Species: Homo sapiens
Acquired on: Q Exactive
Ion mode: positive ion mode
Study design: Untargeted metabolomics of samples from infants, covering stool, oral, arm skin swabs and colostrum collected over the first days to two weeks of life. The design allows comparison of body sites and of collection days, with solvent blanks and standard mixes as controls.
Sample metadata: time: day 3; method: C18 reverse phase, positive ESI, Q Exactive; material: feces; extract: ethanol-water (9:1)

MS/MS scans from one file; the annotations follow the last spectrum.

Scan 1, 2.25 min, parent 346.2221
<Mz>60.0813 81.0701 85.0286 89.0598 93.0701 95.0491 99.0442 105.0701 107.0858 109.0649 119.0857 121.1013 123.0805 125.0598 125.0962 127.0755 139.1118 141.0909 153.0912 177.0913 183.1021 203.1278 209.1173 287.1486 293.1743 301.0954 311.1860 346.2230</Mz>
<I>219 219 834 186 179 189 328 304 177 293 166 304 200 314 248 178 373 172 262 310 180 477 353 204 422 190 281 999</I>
<ann>"C3H10N+" "C6H9+" "C4H5O2+" "C4H9O2+" "C7H9+" "C6H7O+" "C5H7O2+" "C8H9+" "C8H11+" "C7H9O+" "C9H11+" "C9H13+" "C8H11O+" "C7H9O2+" "C8H13O+" "C7H11O2+" "C9H15O+" "C8H13O2+" "C9H13O2+" "C11H13O2+" "C10H15O3+" "C10H19O4+" "" "C14H23O6+ (C3H9N lost)" "C17H25O4+ (2 H2O + NH3 lost)" "" "C17H27O5+ (H2O + NH3 lost)" "precursor"</ann>
Scan 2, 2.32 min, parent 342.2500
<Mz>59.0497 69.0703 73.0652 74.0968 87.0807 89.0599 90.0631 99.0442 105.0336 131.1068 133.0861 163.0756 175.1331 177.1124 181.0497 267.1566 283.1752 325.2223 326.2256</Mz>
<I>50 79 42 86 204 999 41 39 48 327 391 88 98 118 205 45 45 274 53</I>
<ann>"C3H7O+" "C5H9+" "C4H9O+" "" "C5H11O+" "C4H9O2+" "" "" "C7H5O+" "C7H15O2+" "C6H13O3+" "C10H11O2+" "C9H19O3+" "C8H17O4+" "" "" "C12H27O7+ (C3H9N lost)" "C15H33O7+ (NH3 lost)" ""</ann>
Scan 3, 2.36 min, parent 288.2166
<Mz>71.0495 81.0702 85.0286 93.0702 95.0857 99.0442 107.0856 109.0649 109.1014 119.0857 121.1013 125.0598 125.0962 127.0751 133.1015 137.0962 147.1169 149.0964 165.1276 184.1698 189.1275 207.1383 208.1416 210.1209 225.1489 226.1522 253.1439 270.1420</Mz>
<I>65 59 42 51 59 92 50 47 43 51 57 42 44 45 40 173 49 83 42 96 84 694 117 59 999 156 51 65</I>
<ann>"C4H7O+" "C6H9+" "C4H5O2+" "C7H9+" "C7H11+" "C5H7O2+" "C8H11+" "C7H9O+" "C8H13+" "C9H11+" "C9H13+" "C7H9O2+" "C8H13O+" "C7H11O2+" "C10H13+" "C9H13O+" "C11H15+" "C10H13O+" "" "C11H22NO+" "C13H17O+ (C2H13NO3 lost)" "C13H19O2+ (C2H11NO2 lost)" "" "" "C13H21O3+ (C2H9NO lost)" "" "" ""</ann>
Scan 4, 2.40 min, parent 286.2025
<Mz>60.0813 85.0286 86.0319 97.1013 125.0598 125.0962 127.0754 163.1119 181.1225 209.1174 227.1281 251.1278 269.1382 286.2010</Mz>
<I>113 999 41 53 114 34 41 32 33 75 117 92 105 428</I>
<ann>"C3H10N+" "C4H5O2+" "" "C7H13+" "C7H9O2+" "" "C7H11O2+" "" "" "C12H17O3+ (C3H11NO lost)" "C12H19O4+ (C3H9N lost)" "" "" "precursor"</ann>
Scan 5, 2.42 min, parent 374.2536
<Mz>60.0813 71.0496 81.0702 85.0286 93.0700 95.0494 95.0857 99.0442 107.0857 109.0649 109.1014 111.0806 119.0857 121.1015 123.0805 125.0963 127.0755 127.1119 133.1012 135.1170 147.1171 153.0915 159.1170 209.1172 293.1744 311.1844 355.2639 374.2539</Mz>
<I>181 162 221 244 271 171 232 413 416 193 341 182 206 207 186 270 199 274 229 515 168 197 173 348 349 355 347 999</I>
<ann>"C3H10N+" "C4H7O+" "C6H9+" "C4H5O2+" "C7H9+" "C6H7O+" "C7H11+" "C5H7O2+" "C8H11+" "C7H9O+" "C8H13+" "C7H11O+" "C9H11+" "C9H13+" "C8H11O+" "C8H13O+" "C7H11O2+" "C8H15O+" "C10H13+" "C10H15+" "C11H15+" "C9H13O2+" "C12H15+" "" "C17H25O4+ (C2H11NO2 lost)" "C17H27O5+ (C2H9NO lost)" "" "precursor"</ann>
Scan 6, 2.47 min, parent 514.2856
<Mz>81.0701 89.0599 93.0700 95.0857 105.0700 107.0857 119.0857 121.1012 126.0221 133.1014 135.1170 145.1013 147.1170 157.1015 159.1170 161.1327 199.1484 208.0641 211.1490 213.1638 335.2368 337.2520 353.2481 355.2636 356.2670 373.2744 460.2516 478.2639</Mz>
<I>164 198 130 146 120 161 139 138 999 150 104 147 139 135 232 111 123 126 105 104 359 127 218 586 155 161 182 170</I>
<ann>"C6H9+" "" "" "C7H11+" "C8H9+" "" "C9H11+" "C9H13+" "C2H8NO3S+" "C10H13+" "C10H15+" "C11H13+" "C11H15+" "" "C12H15+" "C12H17+" "C15H19+" "C7H14NO4S+" "C16H19+" "C16H21+" "C24H31O+" "C24H33O+" "C24H33O2+" "C24H35O2+" "" "" "" "C26H40NO5S+ (2 H2O lost)"</ann>
Scan 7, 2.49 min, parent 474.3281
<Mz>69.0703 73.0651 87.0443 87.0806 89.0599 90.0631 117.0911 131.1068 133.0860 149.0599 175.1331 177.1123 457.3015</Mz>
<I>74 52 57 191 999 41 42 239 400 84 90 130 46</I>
<ann>"" "C4H9O+" "C4H7O2+" "C5H11O+" "C4H9O2+" "" "" "C7H15O2+" "C6H13O3+" "" "C9H19O3+" "C8H17O4+" "C21H45O10+ (NH3 lost)"</ann>
Scan 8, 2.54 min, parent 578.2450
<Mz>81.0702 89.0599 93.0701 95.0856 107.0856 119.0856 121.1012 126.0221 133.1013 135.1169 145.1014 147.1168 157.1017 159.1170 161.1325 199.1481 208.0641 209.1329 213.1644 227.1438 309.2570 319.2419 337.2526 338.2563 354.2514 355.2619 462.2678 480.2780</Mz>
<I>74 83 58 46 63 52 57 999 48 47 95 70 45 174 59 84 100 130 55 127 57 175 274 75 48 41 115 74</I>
<ann>"C6H9+" "C4H9O2+" "C7H9+" "C7H11+" "C8H11+" "C9H11+" "C9H13+" "C2H8NO3S+" "C10H13+" "C10H15+" "C11H13+" "C11H15+" "C12H13+" "C12H15+" "C12H17+" "C15H19+" "C7H14NO4S+" "C16H17+" "C16H21+" "C16H19O+" "C23H33+" "C24H31+" "C24H33O+" "" "" "C24H35O2+" "C22H40NO9+" "C26H42NO5S+ (H2O4S lost)"</ann>
Scan 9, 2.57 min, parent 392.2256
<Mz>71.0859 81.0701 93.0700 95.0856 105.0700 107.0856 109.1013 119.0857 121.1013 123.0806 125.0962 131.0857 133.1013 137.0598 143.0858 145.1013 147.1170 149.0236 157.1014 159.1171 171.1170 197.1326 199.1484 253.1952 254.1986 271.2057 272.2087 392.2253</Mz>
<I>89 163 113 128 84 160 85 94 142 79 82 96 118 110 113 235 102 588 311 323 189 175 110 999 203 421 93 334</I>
<ann>"C5H11+" "C6H9+" "C7H9+" "C7H11+" "C8H9+" "C8H11+" "C8H13+" "C9H11+" "C9H13+" "C8H11O+" "C8H13O+" "C10H11+" "C10H13+" "C8H9O2+" "C11H11+" "C11H13+" "C11H15+" "C8H5O3+" "C12H13+" "C12H15+" "C13H15+" "C15H17+" "C15H19+" "C19H25+" "" "C19H27O+" "" "precursor"</ann>
Scan 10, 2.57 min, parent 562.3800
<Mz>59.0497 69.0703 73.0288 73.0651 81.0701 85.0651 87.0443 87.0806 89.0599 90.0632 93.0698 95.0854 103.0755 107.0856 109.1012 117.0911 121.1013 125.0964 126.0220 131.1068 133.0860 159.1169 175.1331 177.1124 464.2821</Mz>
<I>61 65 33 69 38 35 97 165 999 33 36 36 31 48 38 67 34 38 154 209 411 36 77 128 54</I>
<ann>"C3H7O+" "C5H9+" "" "C4H9O+" "" "" "C4H7O2+" "C5H11O+" "C4H9O2+" "" "" "" "" "C8H11+" "" "C6H13O2+" "" "" "" "C7H15O2+" "C6H13O3+" "" "C9H19O3+" "C8H17O4+" ""</ann>
Scan 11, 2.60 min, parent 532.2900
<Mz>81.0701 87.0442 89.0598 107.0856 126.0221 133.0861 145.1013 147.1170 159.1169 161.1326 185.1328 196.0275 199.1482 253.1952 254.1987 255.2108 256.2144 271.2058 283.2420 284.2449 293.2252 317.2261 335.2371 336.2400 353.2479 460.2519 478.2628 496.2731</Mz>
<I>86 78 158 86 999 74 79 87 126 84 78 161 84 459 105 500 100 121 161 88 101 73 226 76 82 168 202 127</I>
<ann>"C6H9+" "C4H7O2+" "C4H9O2+" "C8H11+" "C2H8NO3S+" "C6H13O3+" "C11H13+" "C11H15+" "C12H15+" "C12H17+" "C14H17+" "C5H10NO5S+" "C15H19+" "C19H25+" "" "C19H27+" "" "C19H27O+" "C21H31+" "" "" "C24H29+" "C24H31O+" "" "C24H33O2+" "C26H38NO4S+ (H8O4 lost)" "C26H40NO5S+ (3 H2O lost)" "C26H42NO6S+ (2 H2O lost)"</ann>
Scan 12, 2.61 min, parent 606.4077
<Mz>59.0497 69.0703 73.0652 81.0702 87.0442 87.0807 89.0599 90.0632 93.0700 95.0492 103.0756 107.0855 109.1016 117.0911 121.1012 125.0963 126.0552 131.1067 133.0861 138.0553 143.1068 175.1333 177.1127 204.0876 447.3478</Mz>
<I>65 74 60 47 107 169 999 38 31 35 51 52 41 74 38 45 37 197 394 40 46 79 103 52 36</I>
<ann>"C3H7O+" "C5H9+" "C4H9O+" "C6H9+" "C4H7O2+" "C5H11O+" "C4H9O2+" "" "" "" "C5H11O2+" "C8H11+" "C8H13+" "C6H13O2+" "" "C8H13O+" "" "C7H15O2+" "C6H13O3+" "" "C8H15O2+" "C9H19O3+" "C8H17O4+" "C8H14NO5+" ""</ann>
Scan 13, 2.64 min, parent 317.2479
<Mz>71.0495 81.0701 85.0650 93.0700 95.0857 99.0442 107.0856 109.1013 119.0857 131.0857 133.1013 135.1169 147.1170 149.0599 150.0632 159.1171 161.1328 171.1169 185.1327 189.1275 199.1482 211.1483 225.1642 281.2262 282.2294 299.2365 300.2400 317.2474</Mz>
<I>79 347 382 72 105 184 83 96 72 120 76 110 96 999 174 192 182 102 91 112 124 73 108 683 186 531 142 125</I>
<ann>"C4H7O+" "C6H9+" "C5H9O+" "C7H9+" "C7H11+" "C5H7O2+" "C8H11+" "C8H13+" "C9H11+" "C10H11+" "C10H13+" "C10H15+" "C11H15+" "C9H9O2+" "" "C12H15+" "C12H17+" "C13H15+" "C14H17+" "C13H17O+" "C15H19+" "" "" "C21H29+ (2 H2O lost)" "" "C21H31O+ (H2O lost)" "" "precursor"</ann>
Scan 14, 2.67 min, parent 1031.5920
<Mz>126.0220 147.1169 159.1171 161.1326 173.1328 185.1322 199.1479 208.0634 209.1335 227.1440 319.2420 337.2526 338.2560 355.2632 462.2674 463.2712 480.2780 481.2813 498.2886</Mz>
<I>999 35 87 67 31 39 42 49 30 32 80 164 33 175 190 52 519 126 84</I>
<ann>"C2H8NO3S+" "" "C12H15+" "C12H17+" "" "" "C15H19+" "" "" "" "" "" "" "C24H35O2+" "C26H40NO4S+" "" "" "" ""</ann>
Scan 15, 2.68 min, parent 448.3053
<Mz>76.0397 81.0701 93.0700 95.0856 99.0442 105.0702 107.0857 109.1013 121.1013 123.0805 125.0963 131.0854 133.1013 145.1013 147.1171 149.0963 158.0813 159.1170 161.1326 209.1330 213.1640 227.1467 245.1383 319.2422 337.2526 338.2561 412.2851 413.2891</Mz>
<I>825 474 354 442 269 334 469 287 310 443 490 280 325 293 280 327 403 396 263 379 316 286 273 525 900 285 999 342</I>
<ann>"C2H6NO2+" "C6H9+" "C7H9+" "C7H11+" "C5H7O2+" "C8H9+" "C8H11+" "C8H13+" "C9H13+" "C8H11O+" "C8H13O+" "C10H11+" "C10H13+" "C11H13+" "C11H15+" "C10H13O+" "C7H12NO3+" "C12H15+" "C12H17+" "C16H17+" "C16H21+" "" "C12H21O5+" "C24H31+" "C24H33O+" "" "C26H38NO3+ (2 H2O lost)" ""</ann>
Scan 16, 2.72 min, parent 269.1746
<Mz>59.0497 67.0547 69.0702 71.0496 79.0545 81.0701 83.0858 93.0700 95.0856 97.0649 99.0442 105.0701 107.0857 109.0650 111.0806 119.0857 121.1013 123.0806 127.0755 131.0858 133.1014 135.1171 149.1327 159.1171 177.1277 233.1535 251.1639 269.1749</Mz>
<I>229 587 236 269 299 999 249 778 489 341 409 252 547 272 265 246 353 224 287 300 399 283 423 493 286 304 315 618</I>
<ann>"" "C5H7+" "C5H9+" "" "C6H7+" "C6H9+" "C6H11+" "C7H9+" "C7H11+" "C6H9O+" "" "C8H9+" "C8H11+" "C7H9O+" "C7H11O+" "C9H11+" "C9H13+" "C8H11O+" "" "C10H11+" "C10H13+" "C10H15+" "C11H17+" "C12H15+" "C12H17O+ (C3H8O3 lost)" "C15H21O2+ (2 H2O lost)" "C15H23O3+ (H2O lost)" "precursor"</ann>
Scan 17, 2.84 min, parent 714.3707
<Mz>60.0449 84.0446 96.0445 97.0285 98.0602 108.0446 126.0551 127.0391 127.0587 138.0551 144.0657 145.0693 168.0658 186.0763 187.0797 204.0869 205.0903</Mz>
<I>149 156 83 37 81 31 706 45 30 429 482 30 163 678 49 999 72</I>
<ann>"C2H6NO+" "C4H6NO+" "C5H6NO+" "" "C5H8NO+" "" "C6H8NO2+" "C6H7O3+" "" "C7H8NO2+" "C6H10NO3+" "" "C8H10NO3+" "C8H12NO4+" "" "C8H14NO5+" ""</ann>
Scan 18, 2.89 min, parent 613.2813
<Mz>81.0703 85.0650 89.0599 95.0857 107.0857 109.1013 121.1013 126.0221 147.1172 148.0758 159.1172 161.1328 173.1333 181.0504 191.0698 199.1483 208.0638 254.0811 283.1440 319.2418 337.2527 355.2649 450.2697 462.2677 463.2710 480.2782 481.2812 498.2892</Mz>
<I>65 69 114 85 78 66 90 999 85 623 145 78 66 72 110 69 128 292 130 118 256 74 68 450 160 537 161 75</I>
<ann>"C6H9+" "C5H9O+" "C4H9O2+" "C7H11+" "C8H11+" "C8H13+" "C9H13+" "C2H8NO3S+" "C11H15+" "C9H10NO+" "C12H15+" "C12H17+" "C13H17+" "C9H9O4+" "C11H11O3+" "C15H19+" "C7H14NO4S+" "C15H12NO3+" "C17H19N2O2+" "" "" "C24H35O2+" "" "C22H40NO9+" "" "C22H42NO10+" "" ""</ann>
Scan 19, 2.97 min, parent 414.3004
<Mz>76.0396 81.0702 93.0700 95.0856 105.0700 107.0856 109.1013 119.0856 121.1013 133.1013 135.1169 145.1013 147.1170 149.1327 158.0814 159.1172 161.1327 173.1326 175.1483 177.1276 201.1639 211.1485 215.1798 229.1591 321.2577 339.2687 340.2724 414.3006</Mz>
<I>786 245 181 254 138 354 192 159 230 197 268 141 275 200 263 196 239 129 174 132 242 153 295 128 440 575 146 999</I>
<ann>"C2H6NO2+" "C6H9+" "C7H9+" "C7H11+" "C8H9+" "C8H11+" "C8H13+" "C9H11+" "C9H13+" "C10H13+" "C10H15+" "C11H13+" "C11H15+" "C11H17+" "C7H12NO3+" "C12H15+" "C12H17+" "C13H17+" "C13H19+" "C12H17O+" "C15H21+" "C16H19+" "C16H23+" "C16H21O+" "C24H33+ (C2H7NO3 lost)" "C24H35O+ (C2H5NO2 lost)" "" "precursor"</ann>
Scan 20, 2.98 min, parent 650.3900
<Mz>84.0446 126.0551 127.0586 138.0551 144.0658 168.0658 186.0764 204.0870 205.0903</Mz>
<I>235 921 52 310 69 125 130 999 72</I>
<ann>"C4H6NO+" "C6H8NO2+" "" "C7H8NO2+" "C6H10NO3+" "C8H10NO3+" "C8H12NO4+" "C8H14NO5+" ""</ann>

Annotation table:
1 (346.2221): CAR 10:1;O2, C17H31NO6, [M+H]+; acylcarnitine by its class-specific fragments.
2 (342.2500): Ion C15H36NO7+, likely [M+NH4]+ of C15H32O7; structure open.
Possible structures for C15H32O7 [M+NH4]+ (probability): CCCOCCOCCOCCOCCOCCOCCO, p=38%; CC(C)OCCOCCOCCOCCOCCOCCO, p=4%; none of these, p=58%
3 (288.2166): Ion C15H30NO4+, likely [M+NH4]+ of C15H26O4; structure open. Estimated probability 0.91.
4 (286.2025): Fragments are those of a acylcarnitine. Mass fits CAR 8:1, C15H27NO4, as [M+H]+. The chain is known only by its carbons and double bonds.
5 (374.2536): acylcarnitine; CAR 12:1;O2; C19H35NO6; [M+H]+.
6 (514.2856): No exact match. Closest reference: taurohyocholic acid, CC(CCC(=O)NCCS(=O)(=O)O)C1CCC2C3C(O)C(O)C4CC(O)CCC4(C)C3CCC12C ([M+H-H2O]+ 498.2884), shifted by +15.9949 (+O). That gives C26H44NO7S+. The formula is firmer than the structure.
7 (474.3281): Level 3: related to the [M+NH4]+ ion of undecaethylene glycol, OCCOCCOCCOCCOCCOCCOCCOCCOCCOCCOCCO, with -CH2O2 (-46.0055 Da). So [M+NH4]+ of C21H44O10. Treat the relationship as a lead only.
8 (578.2450): Composition C26H44NO9S2+; not identified further. Likely class: Steroids and steroid derivatives.
9 (392.2256): Tentative composition C22H34NO3S+. Estimated probability 0.81.
10 (562.3800): Ion C25H56NO12+, likely [M+NH4]+ of C25H52O12; structure open. Likely class: Organooxygen compounds.
Possible structures for C25H52O12 [M+NH4]+ (probability): CCCOCCOCCOCCOCCOCCOCCOCCOCCOCCOCCOCCO, p=30%; CC(C)OCCOCCOCCOCCOCCOCCOCCOCCOCCOCCOCCO, p=24%; none of these, p=46%
11 (532.2900): Ion C26H46NO8S+, likely [M+H]+ of C26H45NO8S; structure open. Likely class: Steroids and steroid derivatives.
12 (606.4077): Ion C27H60NO13+, likely [M+NH4]+ of C27H56O13; structure open. Likely class: Organooxygen compounds.
Possible structures for C27H56O13 [M+NH4]+ (probability): CCCOCCOCCOCCOCCOCCOCCOCCOCCOCCOCCOCCOCCO, p=28%; CC(C)OCCOCCOCCOCCOCCOCCOCCOCCOCCOCCOCCOCCO, p=24%; none of these, p=48%
13 (317.2479): Ion C21H33O2+, likely [M+H]+ of C21H32O2; structure open.
Possible structures for C21H32O2 [M+H]+ (probability): 5beta-pregnan-3,20-dione, CC(=O)C1CCC2C3CCC4CC(=O)CCC4(C)C3CCC12C, p=29%; none of these, p=71%
14 (1031.5920): Composition C52H91N2O14S2+; not identified further. Likely class: Steroids and steroid derivatives.
Possible structures for C26H45NO7S [2M+H]+ (probability): taurohyocholic acid, CC(CCC(=O)NCCS(=O)(=O)O)C1CCC2C3C(O)C(O)C4CC(O)CCC4(C)C3CCC12C, p=30%; none of these, p=70%
15 (448.3053): Composition C26H42NO5+; not identified further. Likely class: Steroids and steroid derivatives. Estimated probability 1.00.
16 (269.1746): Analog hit: FA 18:2;O3 | [M+H-H2O]+ | delta -42.0470 | -C3H6. That gives C15H25O4+. The link is tentative.
17 (714.3707): Composition C35H56NO14+; not identified further. Likely class: Steroids and steroid derivatives.
18 (613.2813): Ion C26H49N2O10S2+, likely [M+NH4]+ of C26H45NO10S2; structure open. Likely class: Steroids and steroid derivatives.
Possible structures for C26H45NO10S2 [M+NH4]+ (probability): CC(CCC(=O)NCCS(=O)(=O)O)C1CCC2C3C(OS(=O)(=O)O)C(O)C4CC(O)CCC4(C)C3CCC12C, p=16%; none of these, p=84%
19 (414.3004): Composition C26H40NO3+; not identified further. Likely class: Steroids and steroid derivatives. May be an in-source fragment.
20 (650.3900): Composition C35H56NO10+; not identified further.
